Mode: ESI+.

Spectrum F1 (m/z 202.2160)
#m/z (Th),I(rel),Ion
88.9528,1,
114.0908,2,
142.1584,37,C9H20N+ loss of C3H8O
146.1532,2,C8H20NO+ loss of C4H8
182.8382,1,
184.2048,3,C12H26N+ loss of H2O
202.2157,100,C12H28NO+ (precursor)
Result: Likely formula C12H27NO ([M+H]+, ion C12H28NO+). Retention time: 309 s.

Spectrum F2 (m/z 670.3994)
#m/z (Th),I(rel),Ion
183.1018,8,
201.1110,88,C10H17O4+
215.1267,100,C11H19O4+
245.1370,18,C12H21O5+
252.8032,5,
259.1537,18,C13H23O5+
286.2632,6,
289.1634,9,C14H25O6+
340.0428,5,
501.0421,5,
Result: Likely formula C31H56O14 ([M+NH4]+, ion C31H60NO14+). Class: Carboxylic acids and derivatives. Retention time: 448 s.
Structure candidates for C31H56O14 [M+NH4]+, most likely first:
O=C(O)CCCCCCCC(=O)OCCOCCOCCOCCOCCOCCOCCOC(=O)CCCCCCC(=O)O (in silico), p=19%
none of these, p=81%

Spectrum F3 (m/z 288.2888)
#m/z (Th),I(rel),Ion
96.0799,3,
106.0856,6,
114.0908,17,
129.0904,6,C7H13O2+ loss of C10H25N
146.1163,4,
206.1158,5,
224.1273,15,
228.1588,3,
256.1540,10,
288.2886,100,C17H38NO2+ (precursor)
Result: Composition C17H38NO2+; not identified further. Retention time: 455 s.

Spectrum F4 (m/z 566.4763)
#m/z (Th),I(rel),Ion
90.0545,100,C3H8NO2+
121.1006,8,C9H13+
219.2098,11,C16H27+
237.2204,18,C16H29O+
266.2469,12,C17H32NO+
282.2774,18,C18H36NO+
283.2815,9,
310.3077,17,
311.3130,11,
326.2680,51,C19H36NO3+
Result: Likely formula C34H63NO5 ([M+H]+, ion C34H64NO5+). Class: Carboxylic acids and derivatives. Retention time: 654 s.
Structure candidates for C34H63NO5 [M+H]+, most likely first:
COC(=O)CNC(=O)CC(CCCCCCCCCCC(C)C)OC(=O)CCC=CCCCCCCCC(C)C (in silico), p=21%
none of these, p=79%

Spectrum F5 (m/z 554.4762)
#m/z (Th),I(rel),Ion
90.0543,100,C3H8NO2+
121.1005,7,C9H13+
135.1163,7,C10H15+
223.2045,11,C15H27O+
237.2203,10,C16H29O+
266.2467,6,C17H32NO+
312.2521,28,C18H34NO3+
326.2673,30,C19H36NO3+
330.2625,6,C18H36NO4+
344.2778,6,C19H38NO4+
Result: Composition C33H64NO5+; not identified further. Class: Carboxylic acids and derivatives. Retention time: 672 s.

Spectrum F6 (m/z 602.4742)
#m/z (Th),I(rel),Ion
348.2485,1,
362.2651,31,C20H37NNaO3+
363.2685,5,
602.4728,100,C35H65NNaO5+ (precursor)
Result: Likely formula C35H65NO5 ([M+Na]+, ion C35H65NNaO5+). Class: Carboxylic acids and derivatives. Retention time: 692 s.
Structure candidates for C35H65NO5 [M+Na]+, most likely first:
COC(=O)CNC(=O)CC(CCCCCCCCCCCC(C)C)OC(=O)CCC=CCCCCCCCC(C)C, p=13%
2-[9-[(Z)-pentadec-9-enoyl]oxyoctadecanoylamino]acetic acid, CCCCCC=CCCCCCCCC(=O)OC(CCCCCCCCC)CCCCCCCC(=O)NCC(=O)O, p=12%
CC(C)CCCCCCCC=CCCC(=O)OC(CCCCCCCCCCCCC(C)C)CC(=O)NCC(=O)O (in silico), p=7%
none of these, p=68%

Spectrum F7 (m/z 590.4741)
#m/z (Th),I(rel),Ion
348.2498,26,C19H35NNaO3+
349.2532,5,
362.2657,1,
588.5493,1,
590.4734,100,C34H65NNaO5+ (precursor)
Result: Likely formula C34H65NO5 ([M+Na]+, ion C34H65NNaO5+). Class: Carboxylic acids and derivatives. Retention time: 731 s.
Structure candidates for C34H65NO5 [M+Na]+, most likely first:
CC(C)CCCCCCCCCCCC(=O)OC(CCCCCCCCCCCC(C)C)CC(=O)NCC(=O)O, p=30%
NAGly 15:0/17:0, CCCCCCCCCCCCCCC(=O)OC(CCCCCCCC)CCCCCCCC(=O)NCC(=O)O, p=19%
CCCCCCCCCCCCCCC(CC(=O)NCC(=O)O)OC(=O)CCCCCCCCCCCC(C)C, p=6%
none of these, p=45%

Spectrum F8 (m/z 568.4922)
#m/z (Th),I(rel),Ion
83.0851,5,C6H11+
90.0544,100,C3H8NO2+
97.1007,6,C7H13+
121.1008,6,C9H13+
135.1162,7,C10H15+
219.2104,8,C16H27+
237.2203,17,C16H29O+
266.2474,9,C17H32NO+
326.2679,35,C19H36NO3+
344.2788,6,C19H38NO4+
Result: Composition C34H66NO5+; not identified further. Class: Carboxylic acids and derivatives. Retention time: 734 s.

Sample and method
Instrument: Q Exactive
Run type: blank
Dataset: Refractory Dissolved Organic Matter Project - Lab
